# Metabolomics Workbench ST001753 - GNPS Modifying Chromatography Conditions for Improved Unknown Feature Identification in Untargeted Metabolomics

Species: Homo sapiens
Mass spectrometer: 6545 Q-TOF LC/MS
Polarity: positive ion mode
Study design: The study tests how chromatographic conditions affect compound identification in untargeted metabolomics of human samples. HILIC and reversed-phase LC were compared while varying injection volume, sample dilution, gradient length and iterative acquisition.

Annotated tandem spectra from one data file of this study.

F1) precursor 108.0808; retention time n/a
* 41.0391 -> 19 = C3H5+ (C4H5N lost),
* 42.0343 -> 1 = C2H4N+ (C5H6 lost),
* 53.0386 -> 1,
* 65.0391 -> 26 = C5H5+ (C2H5N lost),
* 66.0472 -> 3,
* 67.0547 -> 20 = C5H7+ (C2H3N lost),
* 79.0526 -> 2,
* 80.0494 -> 3 = C5H6N+ (C2H4 lost),
* 81.0574 -> 3,
* 81.0689 -> 1,
* 82.0669 -> 2,
* 92.0496 -> 10 = C6H6N+ (CH4 lost),
* 93.0418 -> 2,
* 93.0569 -> 7 = C6H7N+•,
* 108.0805 -> 100 = precursor
What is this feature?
[M+H]+, C7H9N, Cc1cccc(C)n1, 2,6-Dimethylpyridine [level 2]. Belongs to Organoheterocyclic compounds > Pyridines and derivatives.

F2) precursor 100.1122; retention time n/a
* 41.0383 -> 14 = C3H5+ (C3H9N lost),
* 42.0339 -> 4,
* 44.0498 -> 100 = C2H6N+ (C4H8 lost),
* 55.0174 -> 4,
* 55.0542 -> 36 = C4H7+ (C2H7N lost),
* 56.0501 -> 2,
* 57.0712 -> 5,
* 58.0285 -> 50,
* 69.0324 -> 9,
* 70.0644 -> 8 = C4H8N+ (C2H6 lost),
* 71.9290 -> 20,
* 71.9507 -> 6,
* 72.0806 -> 68 = C4H10N+ (C2H4 lost),
* 72.9362 -> 18,
* 73.9373 -> 3,
* 80.0500 -> 3,
* 82.0649 -> 1,
* 100.1119 -> 73 = precursor
Best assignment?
C6H14N+; most likely C6H13N as [M+H]+. No structure assigned.
Chance of each structure for C6H13N [M+H]+: 13% CC1CCCCN1; 6% Cyclohexylamine, NC1CCCCC1; 3% 2,5-dimethylpyrrolidine, CC1CCC(C)N1; 78% none of these

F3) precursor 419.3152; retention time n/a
* 43.0543 -> 9 = C3H7+,
* 46.0657 -> 6,
* 57.0700 -> 59 = C4H9+,
* 71.0860 -> 82 = C5H11+,
* 73.0444 -> 4,
* 85.1009 -> 72 = C6H13+,
* 127.1498 -> 4,
* 149.0015 -> 6,
* 149.0233 -> 100 = C8H5O3+,
* 167.0320 -> 7,
* 168.8809 -> 4,
* 185.9661 -> 4,
* 190.0123 -> 4,
* 293.8137 -> 5,
* 296.2348 -> 10,
* 325.8248 -> 6,
* 355.0731 -> 5,
* 402.3403 -> 3
Annotation?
Level 2: Bis(3,5,5-trimethylhexyl) phthalate | C26H42O4 | [M+H]+ | C(C)(CCOC(=O)c1ccccc1C(=O)OCCC(C)CC(C)(C)C)CC(C)(C)C The isomer Maxacalcitol (C=C1C(=CC=C2CCCC3(C)C2CCC3C(C)OCCC(C)(C)O)CC(O)CC1O) fits about as well.

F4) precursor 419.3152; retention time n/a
* 41.0382 -> 4,
* 57.0699 -> 66 = C4H9+,
* 64.9770 -> 4,
* 71.0860 -> 85 = C5H11+,
* 72.0870 -> 2,
* 85.1016 -> 73 = C6H13+,
* 86.1041 -> 5,
* 127.1501 -> 4,
* 149.0233 -> 100 = C8H5O3+,
* 167.0339 -> 10 = C8H7O4+,
* 178.0113 -> 6,
* 239.0856 -> 4,
* 258.9227 -> 3,
* 283.2053 -> 3,
* 338.8183 -> 3,
* 343.3150 -> 6,
* 355.0616 -> 3,
* 380.3858 -> 10
What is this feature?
[M+H]+ of Bis(3,5,5-trimethylhexyl) phthalate (C26H42O4); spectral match. CC(CCOC(=O)c1ccccc1C(=O)OCCC(C)CC(C)(C)C)CC(C)(C)C Stereochemistry is not determined.

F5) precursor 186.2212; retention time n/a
* 41.0388 -> 16,
* 57.0703 -> 42 = C4H9+,
* 72.0803 -> 3 = C4H10N+,
* 72.9368 -> 2,
* 74.0968 -> 21 = C4H12N+,
* 80.9576 -> 1,
* 128.1431 -> 5 = C8H18N+ (C4H10 lost),
* 130.1590 -> 47 = C8H20N+ (C4H8 lost),
* 131.1569 -> 1,
* 157.0884 -> 1,
* 171.1000 -> 1,
* 186.2206 -> 100 = precursor
What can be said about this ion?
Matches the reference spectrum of Tributylamine. Formula C12H27N, ion [M+H]+, structure CCCCN(CCCC)CCCC.

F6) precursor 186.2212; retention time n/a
* 41.0386 -> 7 = C3H5+,
* 57.0697 -> 37 = C4H9+,
* 72.0818 -> 3,
* 74.0964 -> 17 = C4H12N+,
* 127.9466 -> 1,
* 128.1405 -> 3,
* 130.1585 -> 58 = C8H20N+ (C4H8 lost),
* 131.1609 -> 1,
* 169.0358 -> 1,
* 186.2208 -> 100 = precursor
Identity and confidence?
The ion is C12H28N+. Class: Organonitrogen compounds.

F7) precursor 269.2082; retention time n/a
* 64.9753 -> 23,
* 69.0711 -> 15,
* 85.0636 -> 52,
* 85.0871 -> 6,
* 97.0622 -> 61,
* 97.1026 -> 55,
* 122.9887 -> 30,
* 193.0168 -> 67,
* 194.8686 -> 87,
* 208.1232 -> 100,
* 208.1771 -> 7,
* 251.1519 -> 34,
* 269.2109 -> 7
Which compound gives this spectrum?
Unknown.

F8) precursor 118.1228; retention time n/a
* 43.0548 -> 1,
* 44.0500 -> 100 = C2H6N+ (C4H10O lost),
* 45.0342 -> 42 = C2H5O+ (C4H11N lost),
* 46.0657 -> 11 = C2H8N+ (C4H8O lost),
* 58.0652 -> 18 = C3H8N+ (C3H8O lost),
* 59.0735 -> 9,
* 70.0638 -> 1,
* 72.0811 -> 67 = C4H10N+ (C2H6O lost),
* 72.9375 -> 3,
* 74.0964 -> 30 = C4H12N+ (C2H4O lost),
* 76.9318 -> 1,
* 86.9374 -> 1,
* 90.0906 -> 2,
* 100.1122 -> 47 = C6H14N+ (H2O lost),
* 118.1220 -> 23 = precursor
What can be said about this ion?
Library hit: N,N-Diethylethanolamine; C6H15NO; [M+H]+; CCN(CC)CCO. Compound class: Organic nitrogen compounds / Organonitrogen compounds.

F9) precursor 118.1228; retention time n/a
* 44.0500 -> 100 = C2H6N+ (C4H10O lost),
* 45.0340 -> 60 = C2H5O+ (C4H11N lost),
* 46.0655 -> 17 = C2H8N+ (C4H8O lost),
* 58.0653 -> 18 = C3H8N+ (C3H8O lost),
* 59.0739 -> 11,
* 70.0658 -> 6 = C4H8N+ (C2H8O lost),
* 71.9302 -> 1,
* 72.0810 -> 72 = C4H10N+ (C2H6O lost),
* 72.9365 -> 1,
* 74.0607 -> 2,
* 74.0966 -> 23 = C4H12N+ (C2H4O lost),
* 76.9315 -> 2,
* 90.0918 -> 5,
* 99.9474 -> 1,
* 100.1120 -> 59 = C6H14N+ (H2O lost),
* 118.1227 -> 29 = precursor
Best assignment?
[M+H]+ of N,N-Diethylethanolamine (C6H15NO); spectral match. CCN(CC)CCO. Belongs to Organic nitrogen compounds / Organonitrogen compounds.

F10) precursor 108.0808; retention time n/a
* 41.0386 -> 14 = C3H5+ (C4H5N lost),
* 42.0343 -> 7 = C2H4N+ (C5H6 lost),
* 65.0384 -> 13 = C5H5+ (C2H5N lost),
* 66.0454 -> 2,
* 67.0287 -> 3,
* 67.0422 -> 4,
* 67.0536 -> 9 = C5H7+ (C2H3N lost),
* 78.0309 -> 2,
* 80.0486 -> 12 = C5H6N+ (C2H4 lost),
* 81.0570 -> 4,
* 92.0486 -> 9 = C6H6N+ (CH4 lost),
* 93.0589 -> 6,
* 108.0807 -> 100 = precursor
Which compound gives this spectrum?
Tentative: 2,6-Dimethylpyridine (C7H9N, [M+H]+), Cc1cccc(C)n1, or a close isomer. (Organoheterocyclic compounds > Pyridines and derivatives)

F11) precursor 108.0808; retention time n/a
* 41.0392 -> 17 = C3H5+ (C4H5N lost),
* 65.0392 -> 15 = C5H5+ (C2H5N lost),
* 67.0547 -> 26 = C5H7+ (C2H3N lost),
* 80.0497 -> 11 = C5H6N+ (C2H4 lost),
* 81.0541 -> 2,
* 92.0487 -> 9 = C6H6N+ (CH4 lost),
* 93.0574 -> 3 = C6H7N+•,
* 106.0629 -> 1,
* 108.0807 -> 100 = precursor
Which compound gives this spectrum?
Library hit: 2,6-Dimethylpyridine; C7H9N; [M+H]+; n1c(C)cccc1C. Compound class: Pyridines and derivatives.

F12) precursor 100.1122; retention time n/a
* 41.0383 -> 14 = C3H5+ (C3H9N lost),
* 43.0534 -> 4,
* 44.0495 -> 100 = C2H6N+ (C4H8 lost),
* 55.0541 -> 32 = C4H7+ (C2H7N lost),
* 56.0489 -> 2,
* 56.0573 -> 2,
* 57.9343 -> 2,
* 58.0291 -> 44,
* 69.0334 -> 7,
* 70.0636 -> 5,
* 71.0475 -> 3,
* 71.9284 -> 18,
* 72.0448 -> 4,
* 72.0806 -> 12 = C4H10N+ (C2H4 lost),
* 72.9365 -> 12,
* 83.0872 -> 4,
* 100.1119 -> 30 = precursor
Which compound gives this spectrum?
C6H14N+; most likely C6H13N as [M+H]+. No structure assigned.
Chance of each structure for C6H13N [M+H]+: 13% CC1CCCCN1; 6% Cyclohexylamine, NC1CCCCC1; 3% 2,5-dimethylpyrrolidine, CC1CCC(C)N1; 78% none of these

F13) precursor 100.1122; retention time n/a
* 41.0392 -> 4,
* 43.0169 -> 1,
* 43.0548 -> 9 = C3H7+ (C3H7N lost),
* 44.0496 -> 100 = C2H6N+ (C4H8 lost),
* 55.0541 -> 24 = C4H7+ (C2H7N lost),
* 55.9331 -> 8,
* 56.0482 -> 1,
* 58.0282 -> 33,
* 58.0628 -> 1,
* 67.9348 -> 2,
* 69.0332 -> 9,
* 71.0478 -> 8,
* 71.9291 -> 5,
* 72.0808 -> 30 = C4H10N+ (C2H4 lost),
* 72.9366 -> 10,
* 83.0828 -> 2,
* 98.0614 -> 1,
* 100.1112 -> 30 = precursor
Which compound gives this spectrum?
C6H14N+; most likely C6H13N as [M+H]+. No structure assigned.
Chance of each structure for C6H13N [M+H]+: 13% CC1CCCCN1; 6% Cyclohexylamine, NC1CCCCC1; 3% 2,5-dimethylpyrrolidine, CC1CCC(C)N1; 78% none of these

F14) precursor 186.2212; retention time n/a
* 41.0387 -> 17,
* 55.9339 -> 2,
* 57.0696 -> 40 = C4H9+,
* 72.0810 -> 3 = C4H10N+,
* 74.0962 -> 17 = C4H12N+,
* 79.0551 -> 2,
* 86.0956 -> 3 = C5H12N+,
* 100.1104 -> 1,
* 128.1422 -> 4 = C8H18N+ (C4H10 lost),
* 130.1581 -> 53 = C8H20N+ (C4H8 lost),
* 186.2210 -> 100 = precursor
Identity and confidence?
Tributylamine, C12H27N, [M+H]+, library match (level 2). SMILES CCCCN(CCCC)CCCC

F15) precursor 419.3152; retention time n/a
* 43.0535 -> 7 = C3H7+,
* 46.0647 -> 4,
* 57.0705 -> 21 = C4H9+,
* 71.0855 -> 100 = C5H11+,
* 85.1014 -> 44 = C6H13+,
* 86.1035 -> 4,
* 90.9745 -> 2,
* 109.0631 -> 9,
* 113.0956 -> 3,
* 133.0994 -> 2,
* 149.0231 -> 62 = C8H5O3+,
* 150.0208 -> 2,
* 167.0316 -> 10,
* 207.7872 -> 2,
* 279.0424 -> 3,
* 310.7940 -> 2,
* 400.8610 -> 4,
* 419.3092 -> 2
Which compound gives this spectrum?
[M+H]+, C26H42O4, CC(CCOC(=O)c1ccccc1C(=O)OCCC(C)CC(C)(C)C)CC(C)(C)C, Bis(3,5,5-trimethylhexyl) phthalate [level 2] No standard was run, so an isomer is possible.

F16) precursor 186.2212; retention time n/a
* 41.0389 -> 15,
* 44.0495 -> 2,
* 57.0699 -> 36 = C4H9+,
* 72.0802 -> 2 = C4H10N+,
* 74.0972 -> 20 = C4H12N+,
* 83.9147 -> 1,
* 86.0966 -> 5 = C5H12N+,
* 98.0596 -> 1,
* 121.0095 -> 1,
* 128.1424 -> 3 = C8H18N+ (C4H10 lost),
* 130.1590 -> 35 = C8H20N+ (C4H8 lost),
* 186.2209 -> 100 = precursor
Annotation?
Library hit: Tributylamine; C12H27N; [M+H]+; C(CC)CN(CCCC)CCCC.

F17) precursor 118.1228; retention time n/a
* 42.0338 -> 2,
* 44.0132 -> 1,
* 44.0497 -> 100 = C2H6N+ (C4H10O lost),
* 45.0337 -> 48 = C2H5O+ (C4H11N lost),
* 46.0649 -> 9 = C2H8N+ (C4H8O lost),
* 53.9392 -> 3,
* 57.0562 -> 2,
* 58.0652 -> 26 = C3H8N+ (C3H8O lost),
* 59.0729 -> 22,
* 67.9344 -> 2,
* 68.9346 -> 2,
* 71.9295 -> 1,
* 72.0806 -> 83 = C4H10N+ (C2H6O lost),
* 72.9327 -> 1,
* 74.0961 -> 18 = C4H12N+ (C2H4O lost),
* 76.9323 -> 1,
* 100.1115 -> 56 = C6H14N+ (H2O lost),
* 118.1218 -> 26 = precursor
Identity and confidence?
[M+H]+, C6H15NO, C(O)CN(CC)CC, N,N-Diethylethanolamine [level 2]. Class: Organic nitrogen compounds > Organonitrogen compounds.

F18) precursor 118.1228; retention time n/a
* 43.0177 -> 1,
* 44.0498 -> 100 = C2H6N+ (C4H10O lost),
* 45.0342 -> 41 = C2H5O+ (C4H11N lost),
* 46.0648 -> 10 = C2H8N+ (C4H8O lost),
* 58.0652 -> 18 = C3H8N+ (C3H8O lost),
* 59.0727 -> 9,
* 70.0653 -> 3 = C4H8N+ (C2H8O lost),
* 72.0806 -> 65 = C4H10N+ (C2H6O lost),
* 74.0965 -> 29 = C4H12N+ (C2H4O lost),
* 76.9317 -> 1,
* 85.9431 -> 1,
* 88.0380 -> 1,
* 100.1120 -> 42 = C6H14N+ (H2O lost),
* 118.1220 -> 38 = precursor
Identity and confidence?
Neutral formula C6H15NO ([M+H]+); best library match N,N-Diethylethanolamine, SMILES CCN(CC)CCO. (Organic nitrogen compounds > Organonitrogen compounds)

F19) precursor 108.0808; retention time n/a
* 41.0387 -> 9 = C3H5+ (C4H5N lost),
* 42.0334 -> 1 = C2H4N+ (C5H6 lost),
* 65.0386 -> 12 = C5H5+ (C2H5N lost),
* 66.0417 -> 1,
* 67.0414 -> 3,
* 67.0542 -> 19 = C5H7+ (C2H3N lost),
* 79.0520 -> 1,
* 80.0487 -> 3 = C5H6N+ (C2H4 lost),
* 81.0562 -> 1,
* 91.0530 -> 2,
* 92.0493 -> 14 = C6H6N+ (CH4 lost),
* 93.0589 -> 13,
* 93.0942 -> 1,
* 108.0801 -> 100 = precursor
Best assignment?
[M+H]+, C7H9N, c1(C)cccc(C)n1, 2,6-Dimethylpyridine [level 2]. Compound class: Pyridines and derivatives.

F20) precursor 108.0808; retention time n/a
* 41.0389 -> 5 = C3H5+ (C4H5N lost),
* 42.0342 -> 5 = C2H4N+ (C5H6 lost),
* 53.0388 -> 1,
* 62.9998 -> 1,
* 65.0388 -> 15 = C5H5+ (C2H5N lost),
* 66.0416 -> 3,
* 67.0544 -> 29 = C5H7+ (C2H3N lost),
* 77.0397 -> 3,
* 79.0540 -> 3 = C6H7+ (CH3N lost),
* 80.0507 -> 5,
* 81.0573 -> 9,
* 82.0422 -> 1,
* 92.0498 -> 17 = C6H6N+ (CH4 lost),
* 92.0839 -> 1,
* 93.0575 -> 1,
* 106.0630 -> 1,
* 108.0805 -> 100 = precursor
Annotation?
Putatively 2,6-Dimethylpyridine (C7H9N, [M+H]+): n1c(C)cccc1C

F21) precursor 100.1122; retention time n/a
* 41.0379 -> 7 = C3H5+ (C3H9N lost),
* 43.0544 -> 4,
* 44.0499 -> 100 = C2H6N+ (C4H8 lost),
* 55.0543 -> 31 = C4H7+ (C2H7N lost),
* 57.0345 -> 2,
* 58.0293 -> 32,
* 67.9349 -> 3,
* 69.0345 -> 9,
* 70.0653 -> 4,
* 71.9290 -> 9,
* 72.0814 -> 34 = C4H10N+ (C2H4 lost),
* 72.9375 -> 25,
* 83.0833 -> 6,
* 100.1119 -> 30 = precursor
Which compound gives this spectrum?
C6H14N+; most likely C6H13N as [M+H]+. No structure assigned.
Chance of each structure for C6H13N [M+H]+: 13% CC1CCCCN1; 6% Cyclohexylamine, NC1CCCCC1; 3% 2,5-dimethylpyrrolidine, CC1CCC(C)N1; 78% none of these

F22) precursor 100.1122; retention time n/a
* 41.0398 -> 18,
* 43.0540 -> 2,
* 44.0496 -> 100 = C2H6N+ (C4H8 lost),
* 46.0288 -> 2,
* 55.0540 -> 71 = C4H7+ (C2H7N lost),
* 55.9332 -> 3,
* 55.9794 -> 2,
* 56.0501 -> 8 = C3H6N+ (C3H8 lost),
* 58.0290 -> 38,
* 58.0643 -> 4,
* 67.9352 -> 3,
* 69.0335 -> 20,
* 71.9292 -> 26,
* 72.0803 -> 26 = C4H10N+ (C2H4 lost),
* 72.9365 -> 7,
* 83.0860 -> 10 = C6H11+ (NH3 lost),
* 100.1115 -> 25 = precursor
What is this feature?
C6H14N+; most likely C6H13N as [M+H]+. No structure assigned.
Chance of each structure for C6H13N [M+H]+: 13% CC1CCCCN1; 6% Cyclohexylamine, NC1CCCCC1; 3% 2,5-dimethylpyrrolidine, CC1CCC(C)N1; 78% none of these

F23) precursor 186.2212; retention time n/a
* 41.0386 -> 8,
* 55.0535 -> 1,
* 56.9642 -> 1,
* 57.0698 -> 39 = C4H9+,
* 72.0815 -> 4 = C4H10N+,
* 74.0961 -> 17 = C4H12N+,
* 86.0607 -> 1,
* 86.0953 -> 5 = C5H12N+,
* 115.0550 -> 1,
* 125.8665 -> 1,
* 128.1441 -> 6 = C8H18N+ (C4H10 lost),
* 130.1587 -> 38 = C8H20N+ (C4H8 lost),
* 144.0884 -> 1,
* 168.0465 -> 1,
* 186.2203 -> 100 = precursor
Which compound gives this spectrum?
Tributylamine, C12H27N, [M+H]+, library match (level 2). SMILES CCCCN(CCCC)CCCC

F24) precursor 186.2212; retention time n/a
* 41.0392 -> 18,
* 44.0503 -> 3,
* 45.0334 -> 1,
* 48.9570 -> 1,
* 57.0700 -> 44 = C4H9+,
* 72.0838 -> 1,
* 74.0964 -> 16 = C4H12N+,
* 86.0964 -> 3 = C5H12N+,
* 128.1426 -> 7 = C8H18N+ (C4H10 lost),
* 130.1585 -> 47 = C8H20N+ (C4H8 lost),
* 130.8730 -> 1,
* 186.2207 -> 100 = precursor
What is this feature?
[M+H]+ of Tributylamine (C12H27N); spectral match. CCCCN(CCCC)CCCC

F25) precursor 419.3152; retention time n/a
* 43.0537 -> 4 = C3H7+,
* 46.0657 -> 12,
* 57.0697 -> 86 = C4H9+,
* 60.0790 -> 7,
* 71.0854 -> 100 = C5H11+,
* 85.1008 -> 64 = C6H13+,
* 127.1451 -> 5,
* 149.0226 -> 88 = C8H5O3+,
* 167.0281 -> 8,
* 239.0742 -> 5,
* 279.8050 -> 4,
* 281.1329 -> 6,
* 283.0385 -> 4,
* 305.0050 -> 6,
* 354.8208 -> 7,
* 374.3518 -> 5,
* 388.1867 -> 8,
* 419.3199 -> 5
What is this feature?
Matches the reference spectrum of Bis(3,5,5-trimethylhexyl) phthalate. Formula C26H42O4, ion [M+H]+, structure CC(CCOC(=O)c1ccccc1C(=O)OCCC(C)CC(C)(C)C)CC(C)(C)C. Ambiguous: Maxacalcitol (C=C1C(=CC=C2CCCC3(C)C2CCC3C(C)OCCC(C)(C)O)CC(O)CC1O) fits too.

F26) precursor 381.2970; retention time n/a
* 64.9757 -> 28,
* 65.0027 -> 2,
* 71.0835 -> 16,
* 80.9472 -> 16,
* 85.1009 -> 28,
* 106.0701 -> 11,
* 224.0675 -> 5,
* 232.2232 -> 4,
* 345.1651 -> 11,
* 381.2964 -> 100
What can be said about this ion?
Not annotated.

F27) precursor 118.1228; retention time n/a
* 44.0500 -> 100 = C2H6N+ (C4H10O lost),
* 45.0341 -> 57 = C2H5O+ (C4H11N lost),
* 46.0652 -> 8 = C2H8N+ (C4H8O lost),
* 46.9871 -> 2,
* 58.0652 -> 28 = C3H8N+ (C3H8O lost),
* 59.0729 -> 19,
* 70.0656 -> 4 = C4H8N+ (C2H8O lost),
* 72.0809 -> 86 = C4H10N+ (C2H6O lost),
* 72.9366 -> 2,
* 74.0964 -> 25 = C4H12N+ (C2H4O lost),
* 76.9313 -> 2,
* 88.0754 -> 1,
* 90.0916 -> 2,
* 100.1121 -> 57 = C6H14N+ (H2O lost),
* 118.1229 -> 30 = precursor
Identity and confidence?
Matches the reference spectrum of N,N-Diethylethanolamine. Formula C6H15NO, ion [M+H]+, structure CCN(CC)CCO. Belongs to Organic nitrogen compounds / Organonitrogen compounds.

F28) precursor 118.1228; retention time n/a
* 42.0338 -> 3,
* 43.0418 -> 2,
* 44.0501 -> 100 = C2H6N+ (C4H10O lost),
* 45.0340 -> 52 = C2H5O+ (C4H11N lost),
* 46.0657 -> 13 = C2H8N+ (C4H8O lost),
* 58.0657 -> 28 = C3H8N+ (C3H8O lost),
* 59.0729 -> 10,
* 69.9418 -> 1,
* 70.0653 -> 6 = C4H8N+ (C2H8O lost),
* 71.9285 -> 1,
* 72.0810 -> 81 = C4H10N+ (C2H6O lost),
* 73.0288 -> 2,
* 74.0967 -> 42 = C4H12N+ (C2H4O lost),
* 76.9320 -> 2,
* 85.9372 -> 2,
* 88.0123 -> 3,
* 100.1121 -> 55 = C6H14N+ (H2O lost),
* 118.1227 -> 29 = precursor
What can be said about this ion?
[M+H]+, C6H15NO, C(C)N(CC)CCO, N,N-Diethylethanolamine [level 2]

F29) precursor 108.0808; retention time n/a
* 41.0394 -> 6 = C3H5+ (C4H5N lost),
* 42.0344 -> 6 = C2H4N+ (C5H6 lost),
* 53.0383 -> 2,
* 65.0382 -> 11 = C5H5+ (C2H5N lost),
* 66.0470 -> 2,
* 67.0543 -> 16 = C5H7+ (C2H3N lost),
* 79.0559 -> 1,
* 80.0500 -> 4 = C5H6N+ (C2H4 lost),
* 81.0700 -> 2,
* 92.0490 -> 13 = C6H6N+ (CH4 lost),
* 93.0570 -> 7 = C6H7N+•,
* 108.0811 -> 100 = precursor
Identity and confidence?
Neutral formula C7H9N ([M+H]+); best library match 2,6-Dimethylpyridine, SMILES Cc1cccc(C)n1.
